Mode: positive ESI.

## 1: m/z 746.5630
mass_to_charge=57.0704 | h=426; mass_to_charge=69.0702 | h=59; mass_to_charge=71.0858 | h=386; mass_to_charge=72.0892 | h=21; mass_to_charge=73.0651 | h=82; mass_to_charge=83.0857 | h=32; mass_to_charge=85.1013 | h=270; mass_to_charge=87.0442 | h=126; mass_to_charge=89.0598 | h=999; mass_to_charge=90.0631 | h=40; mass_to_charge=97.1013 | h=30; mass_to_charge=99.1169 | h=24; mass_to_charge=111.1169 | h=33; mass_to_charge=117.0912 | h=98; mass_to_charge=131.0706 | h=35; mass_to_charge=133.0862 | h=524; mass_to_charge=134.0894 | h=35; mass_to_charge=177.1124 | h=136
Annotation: Ion C37H80NO13+, likely [M+NH4]+ of C37H76O13; structure open. Class: Organooxygen compounds. Confidence 0.98. RT 5.8 min.
Ranked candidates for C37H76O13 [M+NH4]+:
- CCCCCCCCCCCCCOCCOCCOCCOCCOCCOCCOCCOCCOCCOCCOCCOCCO, p=30%
- CC(C)CCCCCCCCCCOCCOCCOCCOCCOCCOCCOCCOCCOCCOCCOCCOCCO, p=6%
- not listed, p=64%
Assigned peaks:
- 177.1124 = C8H17O4+
- 133.0862 = C6H13O3+
- 117.0912 = C6H13O2+
- 89.0598 = C4H9O2+
- 87.0442 = C4H7O2+
- 85.1013 = C6H13+
- 73.0651 = C4H9O+
- 71.0858 = C5H11+
- 69.0702 = C5H9+
- 57.0704 = C4H9+

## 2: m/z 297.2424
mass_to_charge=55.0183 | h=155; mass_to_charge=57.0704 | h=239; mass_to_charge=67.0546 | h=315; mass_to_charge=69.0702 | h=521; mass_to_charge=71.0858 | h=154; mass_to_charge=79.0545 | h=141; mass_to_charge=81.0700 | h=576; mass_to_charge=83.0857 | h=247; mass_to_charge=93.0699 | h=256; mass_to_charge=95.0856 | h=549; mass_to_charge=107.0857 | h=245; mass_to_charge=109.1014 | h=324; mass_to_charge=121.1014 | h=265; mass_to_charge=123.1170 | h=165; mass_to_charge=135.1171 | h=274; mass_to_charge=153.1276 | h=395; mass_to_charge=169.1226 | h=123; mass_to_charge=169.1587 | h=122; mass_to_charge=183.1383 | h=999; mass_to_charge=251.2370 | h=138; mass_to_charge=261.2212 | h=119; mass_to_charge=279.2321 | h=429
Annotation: Composition C18H33O3+; not identified further. Confidence 1.00. RT 5.9 min.
Assigned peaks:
- 279.2321 = C18H31O2+ (loss of H2O)
- 261.2212 = C18H29O+ (loss of 2 H2O)
- 251.2370 = C17H31O+ (loss of CH2O2)
- 183.1383 = C11H19O2+ (loss of C7H14O)
- 169.1587 = C11H21O+ (loss of C7H12O2)
- 169.1226 = C10H17O2+ (loss of C8H16O)
- 153.1276 = C10H17O+ (loss of C8H16O2)
- 135.1171 = C10H15+ (loss of C8H18O3)
- 123.1170 = C9H15+ (loss of C9H18O3)
- 121.1014 = C9H13+ (loss of C9H20O3)
- 109.1014 = C8H13+ (loss of C10H20O3)
- 107.0857 = C8H11+ (loss of C10H22O3)
- 95.0856 = C7H11+
- 93.0699 = C7H9+
- 83.0857 = C6H11+
- 81.0700 = C6H9+
- 79.0545 = C6H7+
- 71.0858 = C5H11+
- 69.0702 = C5H9+
- 67.0546 = C5H7+
- 57.0704 = C4H9+
- 55.0183 = C3H3O+

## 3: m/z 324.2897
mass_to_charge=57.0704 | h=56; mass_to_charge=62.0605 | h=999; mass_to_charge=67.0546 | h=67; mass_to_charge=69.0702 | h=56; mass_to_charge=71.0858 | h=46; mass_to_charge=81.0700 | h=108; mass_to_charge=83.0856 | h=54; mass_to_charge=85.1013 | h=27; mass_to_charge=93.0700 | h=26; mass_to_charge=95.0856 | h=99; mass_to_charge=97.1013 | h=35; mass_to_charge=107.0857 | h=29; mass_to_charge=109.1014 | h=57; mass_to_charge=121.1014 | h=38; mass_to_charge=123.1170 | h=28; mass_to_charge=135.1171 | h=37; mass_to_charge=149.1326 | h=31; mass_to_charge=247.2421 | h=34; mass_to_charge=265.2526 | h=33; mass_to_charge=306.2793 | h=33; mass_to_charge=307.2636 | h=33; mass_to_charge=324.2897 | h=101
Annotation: Lipid NAE 18:2 (C20H37NO2, [M+H]+); chains and positions are not fixed. Confidence 0.97. RT 5.9 min.
Assigned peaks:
- 324.2897 = C20H38NO2+ (precursor)
- 109.1014 = C8H13+
- 95.0856 = C7H11+
- 83.0856 = C6H11+
- 81.0700 = C6H9+
- 71.0858 = C5H11+
- 69.0702 = C5H9+
- 67.0546 = C5H7+
- 62.0605 = C2H8NO+
- 57.0704 = C4H9+

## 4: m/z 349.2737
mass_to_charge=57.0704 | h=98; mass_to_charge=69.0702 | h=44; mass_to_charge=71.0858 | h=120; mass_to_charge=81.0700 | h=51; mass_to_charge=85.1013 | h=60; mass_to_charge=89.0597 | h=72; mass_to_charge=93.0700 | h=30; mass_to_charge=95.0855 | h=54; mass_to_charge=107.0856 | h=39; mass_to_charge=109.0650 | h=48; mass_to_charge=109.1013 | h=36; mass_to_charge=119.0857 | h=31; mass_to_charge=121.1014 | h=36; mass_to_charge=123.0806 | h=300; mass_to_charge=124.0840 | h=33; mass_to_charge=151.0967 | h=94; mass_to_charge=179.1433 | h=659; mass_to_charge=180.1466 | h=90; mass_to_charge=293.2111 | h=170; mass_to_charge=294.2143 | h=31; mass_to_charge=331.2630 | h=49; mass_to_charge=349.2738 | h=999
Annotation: Composition C22H37O3+; not identified further. Confidence 0.98. RT 5.9 min.
Assigned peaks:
- 349.2738 = C22H37O3+ (precursor)
- 331.2630 = C22H35O2+ (loss of H2O)
- 293.2111 = C18H29O3+ (loss of C4H8)
- 179.1433 = C12H19O+ (loss of C10H18O2)
- 123.0806 = C8H11O+
- 121.1014 = C9H13+
- 119.0857 = C9H11+
- 109.1013 = C8H13+
- 109.0650 = C7H9O+
- 107.0856 = C8H11+
- 95.0855 = C7H11+
- 93.0700 = C7H9+
- 85.1013 = C6H13+
- 81.0700 = C6H9+
- 71.0858 = C5H11+
- 69.0702 = C5H9+
- 57.0704 = C4H9+

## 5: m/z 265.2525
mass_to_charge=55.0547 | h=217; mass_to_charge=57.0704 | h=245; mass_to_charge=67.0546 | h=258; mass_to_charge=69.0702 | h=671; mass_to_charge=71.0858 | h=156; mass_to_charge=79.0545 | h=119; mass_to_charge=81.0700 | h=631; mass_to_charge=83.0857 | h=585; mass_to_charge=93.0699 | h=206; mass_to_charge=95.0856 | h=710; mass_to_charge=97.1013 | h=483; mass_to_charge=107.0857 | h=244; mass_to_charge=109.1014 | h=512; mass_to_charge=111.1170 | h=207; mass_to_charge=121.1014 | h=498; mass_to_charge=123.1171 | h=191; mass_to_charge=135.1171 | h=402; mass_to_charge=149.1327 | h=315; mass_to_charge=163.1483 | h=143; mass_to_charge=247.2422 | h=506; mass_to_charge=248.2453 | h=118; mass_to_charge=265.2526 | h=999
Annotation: Composition C18H33O+; not identified further. Class: Fatty Acyls. Confidence 1.00. RT 6.0 min.
Assigned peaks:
- 265.2526 = C18H33O+ (precursor)
- 247.2422 = C18H31+ (loss of H2O)
- 163.1483 = C12H19+ (loss of C6H14O)
- 149.1327 = C11H17+ (loss of C7H16O)
- 135.1171 = C10H15+ (loss of C8H18O)
- 123.1171 = C9H15+ (loss of C9H18O)
- 121.1014 = C9H13+ (loss of C9H20O)
- 111.1170 = C8H15+ (loss of C10H18O)
- 109.1014 = C8H13+ (loss of C10H20O)
- 107.0857 = C8H11+ (loss of C10H22O)
- 97.1013 = C7H13+ (loss of C11H20O)
- 95.0856 = C7H11+ (loss of C11H22O)
- 93.0699 = C7H9+ (loss of C11H24O)
- 83.0857 = C6H11+ (loss of C12H22O)
- 81.0700 = C6H9+ (loss of C12H24O)
- 79.0545 = C6H7+ (loss of C12H26O)
- 71.0858 = C5H11+ (loss of C13H22O)
- 69.0702 = C5H9+ (loss of C13H24O)
- 67.0546 = C5H7+ (loss of C13H26O)
- 57.0704 = C4H9+
- 55.0547 = C4H7+

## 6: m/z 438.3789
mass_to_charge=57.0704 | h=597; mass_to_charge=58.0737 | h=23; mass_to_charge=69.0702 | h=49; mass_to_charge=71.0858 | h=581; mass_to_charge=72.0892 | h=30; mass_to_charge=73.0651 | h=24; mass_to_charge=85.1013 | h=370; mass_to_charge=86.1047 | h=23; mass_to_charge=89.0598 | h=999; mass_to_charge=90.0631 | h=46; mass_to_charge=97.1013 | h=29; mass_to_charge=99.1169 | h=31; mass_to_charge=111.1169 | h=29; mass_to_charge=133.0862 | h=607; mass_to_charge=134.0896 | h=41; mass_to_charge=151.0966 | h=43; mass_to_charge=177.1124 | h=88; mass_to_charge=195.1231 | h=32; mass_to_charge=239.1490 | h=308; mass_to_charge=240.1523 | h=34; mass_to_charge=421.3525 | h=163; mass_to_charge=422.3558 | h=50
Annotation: Ion C23H52NO6+, likely [M+NH4]+ of C23H48O6; structure open. Class: Organooxygen compounds. Confidence 0.99. RT 6.0 min.
Ranked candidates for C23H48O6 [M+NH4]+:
- 2-[2-[2-[2-(2-tridecoxyethoxy)ethoxy]ethoxy]ethoxy]ethanol, CCCCCCCCCCCCCOCCOCCOCCOCCOCCO, p=30%
- not listed, p=70%
Assigned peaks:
- 421.3525 = C23H49O6+ (loss of NH3)
- 239.1490 = C10H23O6+ (loss of C13H29N)
- 151.0966 = C6H15O4+
- 85.1013 = C6H13+
- 71.0858 = C5H11+
- 69.0702 = C5H9+
- 57.0704 = C4H9+

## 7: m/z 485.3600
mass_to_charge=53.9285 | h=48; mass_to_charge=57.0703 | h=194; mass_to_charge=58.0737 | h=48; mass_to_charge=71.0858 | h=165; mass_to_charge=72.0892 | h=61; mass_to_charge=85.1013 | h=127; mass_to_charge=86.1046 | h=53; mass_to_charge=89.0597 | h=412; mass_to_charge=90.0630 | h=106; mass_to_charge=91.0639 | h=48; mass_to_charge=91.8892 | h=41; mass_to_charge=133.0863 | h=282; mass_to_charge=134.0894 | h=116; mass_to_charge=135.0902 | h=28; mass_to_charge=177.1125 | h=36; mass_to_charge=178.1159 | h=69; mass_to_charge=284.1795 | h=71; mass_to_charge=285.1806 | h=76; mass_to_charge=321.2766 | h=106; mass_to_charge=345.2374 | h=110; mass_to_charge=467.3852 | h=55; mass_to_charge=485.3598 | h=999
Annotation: Ion C29H50NaO4+, likely [M+Na]+ of C29H50O4; structure open. Another ion of the same compound would help confirm this. Confidence 0.91. RT 6.0 min.
Assigned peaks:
- 485.3598 = C29H50NaO4+ (precursor)
- 321.2766 = C19H38NaO2+ (loss of C10H12O2)
- 85.1013 = C6H13+
- 71.0858 = C5H11+
- 57.0703 = C4H9+

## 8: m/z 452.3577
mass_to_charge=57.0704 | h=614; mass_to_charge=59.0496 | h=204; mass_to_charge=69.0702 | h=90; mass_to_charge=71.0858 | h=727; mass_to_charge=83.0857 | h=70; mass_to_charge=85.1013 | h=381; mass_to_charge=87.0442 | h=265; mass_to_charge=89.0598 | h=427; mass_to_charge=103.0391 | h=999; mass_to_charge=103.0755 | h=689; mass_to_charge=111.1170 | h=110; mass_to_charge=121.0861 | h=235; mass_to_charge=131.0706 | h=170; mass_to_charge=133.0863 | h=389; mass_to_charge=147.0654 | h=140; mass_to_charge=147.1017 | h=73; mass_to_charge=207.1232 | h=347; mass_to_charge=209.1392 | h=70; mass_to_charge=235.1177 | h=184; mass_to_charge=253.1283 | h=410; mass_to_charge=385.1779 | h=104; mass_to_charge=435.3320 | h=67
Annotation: Ion C23H50NO7+, likely [M+NH4]+ of C23H46O7; structure open. Class: Carboxylic acids and derivatives. Confidence 0.98. RT 6.0 min.
Ranked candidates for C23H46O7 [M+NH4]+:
- CCCCCCCCCCCCCOCCOCCOCCOCCOCC(=O)O, p=30%
- CCCCCCCCCCCCCOC(=O)COCCOCCOCCOCCO, p=18%
- not listed, p=52%
Assigned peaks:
- 435.3320 = C23H47O7+ (loss of NH3)
- 253.1283 = C10H21O7+ (loss of C13H29N)
- 235.1177 = C10H19O6+
- 209.1392 = C9H21O5+
- 207.1232 = C9H19O5+
- 147.1017 = C7H15O3+
- 147.0654 = C6H11O4+
- 133.0863 = C6H13O3+
- 131.0706 = C6H11O3+
- 121.0861 = C5H13O3+
- 111.1170 = C8H15+
- 103.0755 = C5H11O2+
- 103.0391 = C4H7O3+
- 89.0598 = C4H9O2+
- 87.0442 = C4H7O2+
- 85.1013 = C6H13+
- 83.0857 = C6H11+
- 71.0858 = C5H11+
- 69.0702 = C5H9+
- 59.0496 = C3H7O+
- 57.0704 = C4H9+

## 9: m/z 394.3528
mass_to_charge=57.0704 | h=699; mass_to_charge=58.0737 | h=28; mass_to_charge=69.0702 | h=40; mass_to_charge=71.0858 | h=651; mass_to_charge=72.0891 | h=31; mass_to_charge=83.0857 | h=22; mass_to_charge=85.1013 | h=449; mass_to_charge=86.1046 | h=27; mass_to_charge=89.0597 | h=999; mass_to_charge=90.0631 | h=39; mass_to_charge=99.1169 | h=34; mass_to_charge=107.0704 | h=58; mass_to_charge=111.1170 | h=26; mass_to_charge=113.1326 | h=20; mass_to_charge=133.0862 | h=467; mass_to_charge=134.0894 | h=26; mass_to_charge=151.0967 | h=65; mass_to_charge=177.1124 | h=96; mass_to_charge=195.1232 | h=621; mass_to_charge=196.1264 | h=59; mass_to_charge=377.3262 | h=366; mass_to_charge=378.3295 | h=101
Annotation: Ion C21H48NO5+, likely [M+NH4]+ of C21H44O5; structure open. Class: Organooxygen compounds. Confidence 0.99. RT 6.0 min.
Ranked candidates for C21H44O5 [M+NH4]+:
- 2-[2-[2-(2-tridecoxyethoxy)ethoxy]ethoxy]ethanol, CCCCCCCCCCCCCOCCOCCOCCOCCO, p=30%
- 2-[2-[2-[2-(11-methyldodecoxy)ethoxy]ethoxy]ethoxy]ethanol, CC(C)CCCCCCCCCCOCCOCCOCCOCCO, p=5%
- not listed, p=65%
Assigned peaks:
- 377.3262 = C21H45O5+ (loss of NH3)
- 195.1232 = C8H19O5+ (loss of C13H29N)
- 151.0967 = C6H15O4+
- 107.0704 = C4H11O3+
- 85.1013 = C6H13+
- 71.0858 = C5H11+
- 69.0702 = C5H9+
- 57.0704 = C4H9+

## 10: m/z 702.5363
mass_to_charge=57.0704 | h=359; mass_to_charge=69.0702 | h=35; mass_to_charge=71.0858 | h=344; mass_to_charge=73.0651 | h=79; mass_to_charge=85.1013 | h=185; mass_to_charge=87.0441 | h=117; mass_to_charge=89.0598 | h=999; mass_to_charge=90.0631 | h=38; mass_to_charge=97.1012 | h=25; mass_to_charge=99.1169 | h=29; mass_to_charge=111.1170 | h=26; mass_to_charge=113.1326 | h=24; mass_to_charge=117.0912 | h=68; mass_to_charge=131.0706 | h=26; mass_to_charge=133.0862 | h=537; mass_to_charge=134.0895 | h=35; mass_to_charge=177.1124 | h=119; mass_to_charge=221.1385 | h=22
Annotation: Ion C35H76NO12+, likely [M+NH4]+ of C35H72O12; structure open. Class: Organooxygen compounds. Confidence 0.96. RT 6.1 min.
Ranked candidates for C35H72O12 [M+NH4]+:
- CCCCCCCCCCCCCOCCOCCOCCOCCOCCOCCOCCOCCOCCOCCOCCO, p=30%
- CC(C)CCCCCCCCCCOCCOCCOCCOCCOCCOCCOCCOCCOCCOCCOCCO, p=8%
- not listed, p=62%
Assigned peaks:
- 177.1124 = C8H17O4+
- 133.0862 = C6H13O3+
- 117.0912 = C6H13O2+
- 89.0598 = C4H9O2+
- 87.0441 = C4H7O2+
- 85.1013 = C6H13+
- 73.0651 = C4H9O+
- 71.0858 = C5H11+
- 57.0704 = C4H9+

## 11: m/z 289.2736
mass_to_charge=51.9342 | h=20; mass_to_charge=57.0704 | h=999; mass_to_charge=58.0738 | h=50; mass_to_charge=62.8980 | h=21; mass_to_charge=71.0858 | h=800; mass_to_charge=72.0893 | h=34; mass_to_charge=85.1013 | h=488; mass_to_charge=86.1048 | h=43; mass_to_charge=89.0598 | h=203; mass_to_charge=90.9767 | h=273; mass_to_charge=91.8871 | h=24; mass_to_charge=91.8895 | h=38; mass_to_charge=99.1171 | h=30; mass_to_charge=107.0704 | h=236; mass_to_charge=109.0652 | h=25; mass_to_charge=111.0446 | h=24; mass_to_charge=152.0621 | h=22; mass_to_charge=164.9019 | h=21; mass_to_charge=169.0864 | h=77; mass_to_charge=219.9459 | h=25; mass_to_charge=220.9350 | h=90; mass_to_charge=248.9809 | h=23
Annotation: Ion C17H37O3+, likely [M+H]+ of C17H36O3; structure open. Class: Organooxygen compounds. Confidence 0.97. RT 6.1 min.
Ranked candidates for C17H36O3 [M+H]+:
- 2-(2-tridecoxyethoxy)ethanol, CCCCCCCCCCCCCOCCOCCO, p=27%
- not listed, p=73%
Assigned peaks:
- 107.0704 = C4H11O3+ (loss of C13H26)
- 85.1013 = C6H13+
- 71.0858 = C5H11+
- 57.0704 = C4H9+

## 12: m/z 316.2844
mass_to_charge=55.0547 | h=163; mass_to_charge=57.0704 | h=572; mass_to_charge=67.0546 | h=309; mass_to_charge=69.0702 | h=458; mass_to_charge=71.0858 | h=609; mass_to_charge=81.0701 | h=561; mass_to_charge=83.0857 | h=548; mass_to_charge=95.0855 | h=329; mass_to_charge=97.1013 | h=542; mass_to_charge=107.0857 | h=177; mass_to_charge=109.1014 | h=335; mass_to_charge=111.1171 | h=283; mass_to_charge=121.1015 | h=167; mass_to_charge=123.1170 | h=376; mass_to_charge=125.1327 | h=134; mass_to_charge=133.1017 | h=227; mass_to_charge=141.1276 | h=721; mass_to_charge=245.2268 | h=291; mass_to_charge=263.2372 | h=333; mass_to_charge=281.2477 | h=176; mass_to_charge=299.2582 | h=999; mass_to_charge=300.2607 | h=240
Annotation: Composition C18H38NO3+; not identified further. Confidence 1.00. RT 6.1 min.
Assigned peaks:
- 299.2582 = C18H35O3+ (loss of NH3)
- 281.2477 = C18H33O2+ (loss of H2O + NH3)
- 263.2372 = C18H31O+ (loss of 2 H2O + NH3)
- 245.2268 = C18H29+ (loss of H9NO3)
- 141.1276 = C9H17O+ (loss of C9H21NO2)
- 133.1017 = C10H13+ (loss of C8H25NO3)
- 125.1327 = C9H17+ (loss of C9H21NO3)
- 123.1170 = C9H15+ (loss of C9H23NO3)
- 121.1015 = C9H13+ (loss of C9H25NO3)
- 111.1171 = C8H15+
- 109.1014 = C8H13+
- 107.0857 = C8H11+
- 97.1013 = C7H13+
- 95.0855 = C7H11+
- 83.0857 = C6H11+
- 81.0701 = C6H9+
- 71.0858 = C5H11+
- 69.0702 = C5H9+
- 67.0546 = C5H7+
- 57.0704 = C4H9+
- 55.0547 = C4H7+

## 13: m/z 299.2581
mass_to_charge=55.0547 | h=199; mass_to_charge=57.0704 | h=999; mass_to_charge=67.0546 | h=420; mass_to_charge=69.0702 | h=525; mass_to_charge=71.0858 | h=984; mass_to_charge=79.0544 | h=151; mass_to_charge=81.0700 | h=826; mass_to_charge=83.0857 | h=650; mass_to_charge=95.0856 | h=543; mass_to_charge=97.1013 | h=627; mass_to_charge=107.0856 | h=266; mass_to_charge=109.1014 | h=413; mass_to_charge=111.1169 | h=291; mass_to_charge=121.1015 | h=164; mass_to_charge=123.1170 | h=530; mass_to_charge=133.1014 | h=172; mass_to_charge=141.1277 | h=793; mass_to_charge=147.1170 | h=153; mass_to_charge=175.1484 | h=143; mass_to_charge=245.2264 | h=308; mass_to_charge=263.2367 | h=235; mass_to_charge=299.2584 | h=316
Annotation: Composition C18H35O3+; not identified further. Confidence 1.00. RT 6.1 min.
Assigned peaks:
- 299.2584 = C18H35O3+ (precursor)
- 263.2367 = C18H31O+ (loss of 2 H2O)
- 245.2264 = C18H29+ (loss of 3 H2O)
- 147.1170 = C11H15+ (loss of C7H20O3)
- 141.1277 = C9H17O+ (loss of C9H18O2)
- 133.1014 = C10H13+ (loss of C8H22O3)
- 123.1170 = C9H15+ (loss of C9H20O3)
- 121.1015 = C9H13+ (loss of C9H22O3)
- 111.1169 = C8H15+ (loss of C10H20O3)
- 109.1014 = C8H13+ (loss of C10H22O3)
- 107.0856 = C8H11+ (loss of C10H24O3)
- 97.1013 = C7H13+
- 95.0856 = C7H11+
- 83.0857 = C6H11+
- 81.0700 = C6H9+
- 79.0544 = C6H7+
- 71.0858 = C5H11+
- 69.0702 = C5H9+
- 67.0546 = C5H7+
- 57.0704 = C4H9+
- 55.0547 = C4H7+

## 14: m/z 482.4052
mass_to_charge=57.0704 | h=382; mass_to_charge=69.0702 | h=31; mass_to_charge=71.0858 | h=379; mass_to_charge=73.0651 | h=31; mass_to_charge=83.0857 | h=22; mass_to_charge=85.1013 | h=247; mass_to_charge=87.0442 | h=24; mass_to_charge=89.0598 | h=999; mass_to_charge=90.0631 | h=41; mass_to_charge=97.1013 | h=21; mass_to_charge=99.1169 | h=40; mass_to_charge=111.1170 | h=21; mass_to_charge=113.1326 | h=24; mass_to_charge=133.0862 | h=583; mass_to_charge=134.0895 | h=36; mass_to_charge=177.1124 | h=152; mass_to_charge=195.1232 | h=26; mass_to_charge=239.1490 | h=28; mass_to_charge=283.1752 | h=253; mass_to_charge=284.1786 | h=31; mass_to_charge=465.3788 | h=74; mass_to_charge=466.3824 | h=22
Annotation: Ion C25H56NO7+, likely [M+NH4]+ of C25H52O7; structure open. Class: Organooxygen compounds. Confidence 1.00. RT 6.1 min.
Ranked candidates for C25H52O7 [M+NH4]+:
- CCCCCCCCCCCCCOCCOCCOCCOCCOCCOCCO, p=30%
- CC(C)CCCCCCCCCCOCCOCCOCCOCCOCCOCCO, p=11%
- not listed, p=59%
Assigned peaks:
- 465.3788 = C25H53O7+ (loss of NH3)
- 283.1752 = C12H27O7+ (loss of C13H29N)
- 99.1169 = C7H15+
- 85.1013 = C6H13+
- 71.0858 = C5H11+
- 57.0704 = C4H9+

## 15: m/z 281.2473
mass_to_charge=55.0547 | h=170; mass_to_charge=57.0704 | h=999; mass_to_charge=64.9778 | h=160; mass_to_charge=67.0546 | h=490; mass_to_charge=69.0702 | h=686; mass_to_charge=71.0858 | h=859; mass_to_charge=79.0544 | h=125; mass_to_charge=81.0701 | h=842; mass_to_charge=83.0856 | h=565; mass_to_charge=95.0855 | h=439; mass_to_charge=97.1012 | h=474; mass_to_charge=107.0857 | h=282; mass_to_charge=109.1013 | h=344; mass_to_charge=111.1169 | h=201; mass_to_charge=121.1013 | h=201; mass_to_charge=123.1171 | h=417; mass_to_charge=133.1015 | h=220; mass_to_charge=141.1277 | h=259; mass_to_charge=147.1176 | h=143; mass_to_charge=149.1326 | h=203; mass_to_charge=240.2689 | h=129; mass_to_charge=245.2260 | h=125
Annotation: Composition C18H33O2+; not identified further. Class: Fatty Acyls. Confidence 1.00. RT 6.1 min.
Assigned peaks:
- 245.2260 = C18H29+ (loss of 2 H2O)
- 149.1326 = C11H17+ (loss of C7H16O2)
- 147.1176 = C11H15+ (loss of C7H18O2)
- 141.1277 = C9H17O+ (loss of C9H16O)
- 133.1015 = C10H13+ (loss of C8H20O2)
- 123.1171 = C9H15+ (loss of C9H18O2)
- 121.1013 = C9H13+ (loss of C9H20O2)
- 111.1169 = C8H15+ (loss of C10H18O2)
- 109.1013 = C8H13+ (loss of C10H20O2)
- 107.0857 = C8H11+ (loss of C10H22O2)
- 97.1012 = C7H13+ (loss of C11H20O2)
- 95.0855 = C7H11+ (loss of C11H22O2)
- 83.0856 = C6H11+ (loss of C12H22O2)
- 81.0701 = C6H9+
- 79.0544 = C6H7+
- 71.0858 = C5H11+
- 69.0702 = C5H9+
- 67.0546 = C5H7+
- 57.0704 = C4H9+
- 55.0547 = C4H7+

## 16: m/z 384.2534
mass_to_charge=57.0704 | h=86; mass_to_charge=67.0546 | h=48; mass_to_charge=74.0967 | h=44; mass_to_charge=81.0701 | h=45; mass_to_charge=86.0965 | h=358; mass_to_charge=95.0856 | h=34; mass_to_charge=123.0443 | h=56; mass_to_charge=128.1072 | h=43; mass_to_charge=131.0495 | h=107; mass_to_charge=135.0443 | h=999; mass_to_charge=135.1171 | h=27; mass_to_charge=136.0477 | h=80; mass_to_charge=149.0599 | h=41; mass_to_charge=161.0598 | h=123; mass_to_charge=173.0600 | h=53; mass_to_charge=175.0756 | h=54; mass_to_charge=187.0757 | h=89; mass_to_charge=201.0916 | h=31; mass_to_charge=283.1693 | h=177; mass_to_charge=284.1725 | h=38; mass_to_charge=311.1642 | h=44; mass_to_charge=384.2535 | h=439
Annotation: guineensine, C24H33NO3, [M+H]+, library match (level 2). SMILES CC(C)CNC(=O)C=CC=CCCCCCCC=Cc1ccc2c(c1)OCO2 Chain, branch and double-bond positions are not determined. Compound class: Organoheterocyclic compounds / Benzodioxoles. RT 6.2 min.
Assigned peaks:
- 384.2535 = C24H34NO3+ (precursor)
- 311.1642 = C20H23O3+ (loss of C4H11N)
- 283.1693 = C19H23O2+ (loss of C5H11NO)
- 201.0916 = C13H13O2+ (loss of C11H21NO)
- 187.0757 = C12H11O2+ (loss of C12H23NO)
- 175.0756 = C11H11O2+
- 173.0600 = C11H9O2+
- 161.0598 = C10H9O2+
- 149.0599 = C9H9O2+
- 135.0443 = C8H7O2+
- 131.0495 = C9H7O+
- 128.1072 = C7H14NO+
- 123.0443 = C7H7O2+
- 95.0856 = C7H11+
- 86.0965 = C5H12N+
- 81.0701 = C6H9+
- 74.0967 = C4H12N+
- 67.0546 = C5H7+
- 57.0704 = C4H9+

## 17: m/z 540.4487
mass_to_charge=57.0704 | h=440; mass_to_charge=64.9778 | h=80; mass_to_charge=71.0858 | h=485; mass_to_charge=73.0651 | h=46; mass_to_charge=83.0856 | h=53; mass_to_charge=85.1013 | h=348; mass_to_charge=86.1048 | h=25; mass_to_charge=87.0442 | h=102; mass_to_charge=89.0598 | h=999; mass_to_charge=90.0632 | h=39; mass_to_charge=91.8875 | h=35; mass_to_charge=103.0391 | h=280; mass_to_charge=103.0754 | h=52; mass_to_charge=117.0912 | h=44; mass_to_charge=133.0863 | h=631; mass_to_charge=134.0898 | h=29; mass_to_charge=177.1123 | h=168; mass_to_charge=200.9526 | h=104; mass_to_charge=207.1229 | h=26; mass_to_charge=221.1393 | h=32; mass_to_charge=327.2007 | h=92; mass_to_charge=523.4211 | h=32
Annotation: Ion C28H62NO8+, likely [M+NH4]+ of C28H58O8; structure open. Class: Organooxygen compounds. Confidence 0.99. RT 6.2 min.
Ranked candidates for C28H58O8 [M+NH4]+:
- CCCCCCCCCCCCCCOCCOCCOCCOCCOCCOCCOCCO, p=48%
- not listed, p=52%
Assigned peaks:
- 327.2007 = C14H31O8+
- 117.0912 = C6H13O2+
- 103.0754 = C5H11O2+
- 103.0391 = C4H7O3+
- 87.0442 = C4H7O2+
- 85.1013 = C6H13+
- 83.0856 = C6H11+
- 73.0651 = C4H9O+
- 71.0858 = C5H11+
- 57.0704 = C4H9+

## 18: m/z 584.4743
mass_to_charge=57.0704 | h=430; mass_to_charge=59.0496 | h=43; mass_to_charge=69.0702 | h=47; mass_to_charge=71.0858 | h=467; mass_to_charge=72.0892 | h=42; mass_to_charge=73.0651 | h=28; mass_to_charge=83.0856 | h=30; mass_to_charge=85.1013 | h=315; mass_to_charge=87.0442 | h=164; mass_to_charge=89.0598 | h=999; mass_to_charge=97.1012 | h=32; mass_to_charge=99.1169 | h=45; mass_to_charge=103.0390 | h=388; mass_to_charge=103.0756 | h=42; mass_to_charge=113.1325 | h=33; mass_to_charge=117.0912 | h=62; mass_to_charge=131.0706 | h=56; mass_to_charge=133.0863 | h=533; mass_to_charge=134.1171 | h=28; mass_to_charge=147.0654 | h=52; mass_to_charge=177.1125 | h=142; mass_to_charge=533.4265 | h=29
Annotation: Ion C30H66NO9+, likely [M+NH4]+ of C30H62O9; structure open. Confidence 0.98. RT 6.2 min.
Ranked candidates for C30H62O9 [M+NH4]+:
- CCCCCCCCCCCCCCOCCOCCOCCOCCOCCOCCOCCOCCO, p=50%
- not listed, p=50%
Assigned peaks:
- 177.1125 = C8H17O4+
- 147.0654 = C6H11O4+
- 133.0863 = C6H13O3+
- 131.0706 = C6H11O3+
- 117.0912 = C6H13O2+
- 103.0756 = C5H11O2+
- 103.0390 = C4H7O3+
- 99.1169 = C7H15+
- 89.0598 = C4H9O2+
- 87.0442 = C4H7O2+
- 85.1013 = C6H13+
- 71.0858 = C5H11+
- 69.0702 = C5H9+
- 59.0496 = C3H7O+
- 57.0704 = C4H9+

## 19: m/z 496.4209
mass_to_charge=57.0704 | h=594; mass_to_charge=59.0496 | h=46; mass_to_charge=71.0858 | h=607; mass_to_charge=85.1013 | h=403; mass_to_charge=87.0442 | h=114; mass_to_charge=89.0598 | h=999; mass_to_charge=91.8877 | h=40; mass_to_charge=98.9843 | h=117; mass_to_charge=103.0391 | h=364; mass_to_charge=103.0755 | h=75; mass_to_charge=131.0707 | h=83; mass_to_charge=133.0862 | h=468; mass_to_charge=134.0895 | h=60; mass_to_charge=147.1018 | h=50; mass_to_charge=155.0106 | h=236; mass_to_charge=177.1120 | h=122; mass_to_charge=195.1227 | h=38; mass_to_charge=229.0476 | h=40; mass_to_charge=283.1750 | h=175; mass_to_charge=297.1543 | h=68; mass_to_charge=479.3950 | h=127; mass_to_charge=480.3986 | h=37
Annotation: Ion C26H58NO7+, likely [M+NH4]+ of C26H54O7; structure open. Class: Organooxygen compounds. Confidence 0.98. RT 6.2 min.
Ranked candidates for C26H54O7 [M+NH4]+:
- 3,6,9,12,15,18-Hexaoxadotriacontan-1-ol, CCCCCCCCCCCCCCOCCOCCOCCOCCOCCOCCO, p=48%
- not listed, p=52%
Assigned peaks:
- 479.3950 = C26H55O7+ (loss of NH3)
- 283.1750 = C12H27O7+
- 147.1018 = C7H15O3+
- 131.0707 = C6H11O3+
- 103.0755 = C5H11O2+
- 103.0391 = C4H7O3+
- 87.0442 = C4H7O2+
- 85.1013 = C6H13+
- 71.0858 = C5H11+
- 59.0496 = C3H7O+
- 57.0704 = C4H9+

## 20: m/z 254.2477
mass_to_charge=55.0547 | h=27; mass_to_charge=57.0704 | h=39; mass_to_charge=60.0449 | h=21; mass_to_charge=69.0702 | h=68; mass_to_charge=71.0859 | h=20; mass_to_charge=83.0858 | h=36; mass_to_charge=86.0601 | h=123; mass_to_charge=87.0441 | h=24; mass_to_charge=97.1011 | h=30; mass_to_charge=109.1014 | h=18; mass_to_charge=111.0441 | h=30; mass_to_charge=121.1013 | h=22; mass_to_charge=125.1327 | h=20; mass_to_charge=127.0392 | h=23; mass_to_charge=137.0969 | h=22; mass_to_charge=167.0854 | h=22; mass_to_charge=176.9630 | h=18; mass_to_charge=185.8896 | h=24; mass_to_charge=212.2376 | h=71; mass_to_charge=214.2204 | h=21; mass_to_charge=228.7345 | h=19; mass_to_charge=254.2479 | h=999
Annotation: Composition C16H32NO+; not identified further. Confidence 0.96. RT 6.2 min.
Assigned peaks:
- 254.2479 = C16H32NO+ (precursor)
- 212.2376 = C14H30N+ (loss of C2H2O)
- 137.0969 = C9H13O+ (loss of C7H19N)
- 125.1327 = C9H17+ (loss of C7H15NO)
- 121.1013 = C9H13+ (loss of C7H19NO)
- 109.1014 = C8H13+ (loss of C8H19NO)
- 97.1011 = C7H13+ (loss of C9H19NO)
- 86.0601 = C4H8NO+ (loss of C12H24)
- 83.0858 = C6H11+ (loss of C10H21NO)
- 71.0859 = C5H11+ (loss of C11H21NO)
- 69.0702 = C5H9+ (loss of C11H23NO)
- 60.0449 = C2H6NO+ (loss of C14H26)
- 57.0704 = C4H9+ (loss of C12H23NO)
- 55.0547 = C4H7+ (loss of C12H25NO)

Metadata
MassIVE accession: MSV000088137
